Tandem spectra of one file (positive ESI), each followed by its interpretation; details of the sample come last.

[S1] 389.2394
m, 10-30% at m/z 102.0569	110.0723 [C5H8N3+]	120.0700	130.0506 [C5H8NO3+]	159.0914 [C10H11N2+]	170.0607 [C11H8NO+]	183.1127 [C9H15N2O2+]	201.1249 [C9H17N2O3+]	219.1292	226.1205	240.1349 [C11H18N3O3+]	258.1525	276.1562 [C11H22N3O5+].
s, 30-70% at m/z 143.1193 [C7H15N2O+]	157.0972 [C7H13N2O2+]	229.1554 [C11H21N2O3+].
vs, >70% at m/z 129.1026 [C6H13N2O+]	171.1150.
Assignment: The ion is C17H33N4O6+. This ion alone may not settle the call. Estimated probability 0.91. Retention time: 1.7 min.

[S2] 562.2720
w, <10% at m/z 142.1228 [C8H16NO+]	155.1192 [C8H15N2O+]	198.1344 [C8H16N5O+]	201.1203	215.0993 [C4H15N4O6+]	216.1385 [C14H18NO+]	245.0803	250.0728	296.1953	310.1052 [C13H16N3O6+]	368.1674 [C13H26N3O9+].
m, 10-30% at m/z 134.0441 [C4H8NO4+]	187.1455 [C9H19N2O2+]	215.1392 [C10H19N2O3+]	348.1407 [C13H22N3O8+].
s, 30-70% at m/z 173.1282 [C8H17N2O2+]	197.1271.
vs, >70% at m/z 249.0718.
Assignment: Likely formula C23H39N5O11 ([M+H]+, ion C23H40N5O11+). Estimated probability 0.95. Retention time: 1.6 min.

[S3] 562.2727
w, <10% at m/z 134.0449	142.1246	155.1185 [C8H15N2O+]	198.1331	199.0683	201.1243 [C9H17N2O3+]	203.0644	250.0748	296.1994	429.2408	449.1945 [C22H29N2O8+].
m, 10-30% at m/z 187.1430	215.1021 [C9H15N2O4+]	215.1420.
s, 30-70% at m/z 173.1288 [C8H17N2O2+]	197.1308	348.1413 [C13H22N3O8+].
vs, >70% at m/z 249.0720.
Assignment: Likely formula C23H39N5O11 ([M+H]+, ion C23H40N5O11+). Estimated probability 0.97. Retention time: 1.7 min.

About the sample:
Instrument: maXis
Study design: Oculina patagonica corals and the pathogens Vibrio mediterranei and Vibrio coralliilyticus were studied alone and together, in petri-dish cultures and in coral experiments at 20 and 28 °C. Corals were uninfected, infected, or exposed to vibrios enclosed in dialysis membranes. The aim was to see how Vibrio competition changes coral metabolomes.
Method: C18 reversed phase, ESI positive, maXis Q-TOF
Run type: medium control
Project: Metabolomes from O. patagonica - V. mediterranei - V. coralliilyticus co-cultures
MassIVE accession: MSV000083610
